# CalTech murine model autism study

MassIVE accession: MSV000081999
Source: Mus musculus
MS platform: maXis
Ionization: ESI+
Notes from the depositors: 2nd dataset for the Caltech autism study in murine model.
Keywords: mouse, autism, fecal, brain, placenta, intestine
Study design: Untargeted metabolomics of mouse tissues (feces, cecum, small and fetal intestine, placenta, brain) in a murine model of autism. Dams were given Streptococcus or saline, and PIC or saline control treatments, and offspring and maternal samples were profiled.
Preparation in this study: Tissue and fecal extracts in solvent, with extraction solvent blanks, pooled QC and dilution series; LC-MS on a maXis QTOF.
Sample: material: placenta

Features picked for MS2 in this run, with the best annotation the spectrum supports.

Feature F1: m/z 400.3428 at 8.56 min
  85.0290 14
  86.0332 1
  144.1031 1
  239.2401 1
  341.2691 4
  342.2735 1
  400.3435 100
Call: Lipid: CAR 16:0 (C23H45NO4, [M+H]+).

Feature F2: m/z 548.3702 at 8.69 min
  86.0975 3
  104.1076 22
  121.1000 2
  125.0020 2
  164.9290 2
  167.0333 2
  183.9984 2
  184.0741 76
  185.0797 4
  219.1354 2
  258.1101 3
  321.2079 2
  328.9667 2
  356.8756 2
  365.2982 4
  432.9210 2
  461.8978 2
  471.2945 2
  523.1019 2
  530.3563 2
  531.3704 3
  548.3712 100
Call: Fragments are those of a lysophosphatidylcholine. Mass fits LPC 20:2, C28H54NO7P, as [M+H]+.

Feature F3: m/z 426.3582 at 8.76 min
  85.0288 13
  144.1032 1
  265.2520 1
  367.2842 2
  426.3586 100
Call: Composition C25H48NO4+; not identified further. Class: Fatty Acyls.

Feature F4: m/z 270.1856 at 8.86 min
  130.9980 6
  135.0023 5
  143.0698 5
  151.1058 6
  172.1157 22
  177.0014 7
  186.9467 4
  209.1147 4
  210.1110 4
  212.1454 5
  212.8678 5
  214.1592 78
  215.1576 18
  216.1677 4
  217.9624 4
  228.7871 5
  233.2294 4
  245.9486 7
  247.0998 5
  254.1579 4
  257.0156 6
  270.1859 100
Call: Composition C18H24NO+; not identified further.

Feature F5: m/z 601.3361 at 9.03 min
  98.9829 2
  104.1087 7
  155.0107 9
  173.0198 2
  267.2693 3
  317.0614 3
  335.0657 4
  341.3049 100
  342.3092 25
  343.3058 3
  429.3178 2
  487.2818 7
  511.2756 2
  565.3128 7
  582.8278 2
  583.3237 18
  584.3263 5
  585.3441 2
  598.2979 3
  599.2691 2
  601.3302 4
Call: [M+H]+ of LPI 18:0, C27H53O12P.

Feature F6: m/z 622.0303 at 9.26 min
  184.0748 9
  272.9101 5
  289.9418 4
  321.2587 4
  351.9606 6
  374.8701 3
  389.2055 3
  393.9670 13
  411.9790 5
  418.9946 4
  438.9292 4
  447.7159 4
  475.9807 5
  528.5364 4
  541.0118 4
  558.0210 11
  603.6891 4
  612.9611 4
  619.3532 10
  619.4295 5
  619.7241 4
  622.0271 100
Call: Not annotated.

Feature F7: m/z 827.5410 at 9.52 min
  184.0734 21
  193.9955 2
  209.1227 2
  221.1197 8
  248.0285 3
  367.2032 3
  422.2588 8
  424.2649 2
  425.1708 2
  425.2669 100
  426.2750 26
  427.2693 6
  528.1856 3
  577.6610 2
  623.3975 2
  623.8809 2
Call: Composition C50H76NaO8+; not identified further.

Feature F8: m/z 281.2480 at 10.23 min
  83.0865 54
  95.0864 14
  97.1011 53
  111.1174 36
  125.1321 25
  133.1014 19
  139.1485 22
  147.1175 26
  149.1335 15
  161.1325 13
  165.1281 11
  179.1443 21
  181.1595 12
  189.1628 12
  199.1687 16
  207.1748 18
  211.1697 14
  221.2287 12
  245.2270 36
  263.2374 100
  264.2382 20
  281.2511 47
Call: C18H33O2+; most likely C18H32O2 as [M+H]+. No structure assigned. Class: Fatty Acyls.

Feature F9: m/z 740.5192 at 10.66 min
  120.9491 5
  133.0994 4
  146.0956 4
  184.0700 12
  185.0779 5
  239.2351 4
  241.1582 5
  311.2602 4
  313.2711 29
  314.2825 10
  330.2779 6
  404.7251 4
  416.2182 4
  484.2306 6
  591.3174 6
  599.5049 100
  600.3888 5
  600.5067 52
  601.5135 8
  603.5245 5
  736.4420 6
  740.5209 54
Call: Composition C41H75NO8P+; not identified further.

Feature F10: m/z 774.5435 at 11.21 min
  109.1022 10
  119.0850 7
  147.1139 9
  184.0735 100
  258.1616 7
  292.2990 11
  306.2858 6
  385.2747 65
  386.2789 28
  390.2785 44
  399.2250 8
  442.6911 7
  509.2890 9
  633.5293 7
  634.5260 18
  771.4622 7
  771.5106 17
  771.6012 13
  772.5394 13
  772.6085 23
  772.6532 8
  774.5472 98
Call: Composition C45H77NO7P+; not identified further. Class: Glycerophospholipids.

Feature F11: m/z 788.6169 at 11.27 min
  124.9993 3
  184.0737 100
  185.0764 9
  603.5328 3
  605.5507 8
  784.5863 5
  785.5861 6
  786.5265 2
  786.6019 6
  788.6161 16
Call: [M+H]+ of PC 36:1, C44H86NO8P (rule-based lipid annotation).

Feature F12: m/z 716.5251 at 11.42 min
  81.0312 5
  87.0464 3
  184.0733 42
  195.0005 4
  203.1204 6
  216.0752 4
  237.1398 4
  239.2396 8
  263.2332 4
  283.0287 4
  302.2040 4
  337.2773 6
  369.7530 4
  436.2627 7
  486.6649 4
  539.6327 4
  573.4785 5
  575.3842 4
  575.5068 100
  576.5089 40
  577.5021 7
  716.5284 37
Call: Composition C39H75NO8P+; not identified further. Class: Glycerophospholipids.

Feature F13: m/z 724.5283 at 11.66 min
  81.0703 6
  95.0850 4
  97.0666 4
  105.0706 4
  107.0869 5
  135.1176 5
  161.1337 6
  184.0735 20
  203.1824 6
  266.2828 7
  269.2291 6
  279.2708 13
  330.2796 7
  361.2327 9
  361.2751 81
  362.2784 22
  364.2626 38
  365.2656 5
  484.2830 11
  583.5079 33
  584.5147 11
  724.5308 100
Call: Composition C41H75NO7P+; not identified further. Class: Glycerophospholipids.

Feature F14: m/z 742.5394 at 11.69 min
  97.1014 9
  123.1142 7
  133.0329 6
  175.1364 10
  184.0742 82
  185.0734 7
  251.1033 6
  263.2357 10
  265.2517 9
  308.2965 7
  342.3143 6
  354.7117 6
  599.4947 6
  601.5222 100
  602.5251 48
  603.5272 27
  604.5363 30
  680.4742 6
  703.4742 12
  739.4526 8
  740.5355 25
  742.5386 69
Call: Composition C41H77NO8P+; not identified further. Class: Glycerophospholipids.

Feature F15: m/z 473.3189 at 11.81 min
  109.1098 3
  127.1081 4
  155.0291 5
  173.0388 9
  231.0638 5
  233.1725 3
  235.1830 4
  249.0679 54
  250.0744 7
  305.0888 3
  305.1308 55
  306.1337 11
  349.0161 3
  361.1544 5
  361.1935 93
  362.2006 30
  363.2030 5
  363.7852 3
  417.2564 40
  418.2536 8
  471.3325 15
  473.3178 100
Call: C29H46O3P+; most likely C29H45O3P as [M+H]+. No structure assigned. Class: Benzene and substituted derivatives.
Chance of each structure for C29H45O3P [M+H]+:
  CC(C)(C)c1ccc(OP(C)(=O)Oc2ccc(C(C)(C)C)cc2C(C)(C)C)c(C(C)(C)C)c1 (25%)
  bis(2,4-ditert-butylphenyl) methyl phosphite, COP(Oc1ccc(C(C)(C)C)cc1C(C)(C)C)Oc1ccc(C(C)(C)C)cc1C(C)(C)C (14%)
  Cc1cc(C(C)(C)C)c(OP(O)Oc2ccc(C(C)(C)C)cc2C(C)(C)C)c(C(C)(C)C)c1 (11%)
  not listed (50%)

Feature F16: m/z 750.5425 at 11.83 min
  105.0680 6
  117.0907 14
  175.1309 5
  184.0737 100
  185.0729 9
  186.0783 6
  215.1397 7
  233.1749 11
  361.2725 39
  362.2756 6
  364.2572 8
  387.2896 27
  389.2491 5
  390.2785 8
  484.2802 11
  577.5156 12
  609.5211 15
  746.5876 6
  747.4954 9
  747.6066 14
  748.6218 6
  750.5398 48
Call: Composition C43H77NO7P+; not identified further. Class: Glycerophospholipids.

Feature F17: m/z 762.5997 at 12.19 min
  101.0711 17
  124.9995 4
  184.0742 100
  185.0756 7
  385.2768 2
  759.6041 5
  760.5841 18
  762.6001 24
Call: Fragments are those of a phosphatidylcholine. Mass fits PC 34:0, C42H84NO8P, as [M+H]+.

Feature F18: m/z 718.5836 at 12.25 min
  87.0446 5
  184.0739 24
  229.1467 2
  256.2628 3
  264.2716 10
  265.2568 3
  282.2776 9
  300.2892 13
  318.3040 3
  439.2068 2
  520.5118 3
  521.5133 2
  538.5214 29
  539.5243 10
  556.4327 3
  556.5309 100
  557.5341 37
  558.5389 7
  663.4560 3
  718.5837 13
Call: C40H80NO9+; most likely C40H79NO9 as [M+H]+. No structure assigned.

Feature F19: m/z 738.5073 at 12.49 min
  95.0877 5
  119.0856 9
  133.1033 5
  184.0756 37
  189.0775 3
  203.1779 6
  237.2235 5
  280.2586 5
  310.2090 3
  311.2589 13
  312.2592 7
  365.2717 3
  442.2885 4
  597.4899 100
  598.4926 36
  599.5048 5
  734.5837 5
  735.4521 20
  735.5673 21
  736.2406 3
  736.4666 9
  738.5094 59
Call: Composition C41H73NO8P+; not identified further. Class: Glycerophospholipids.
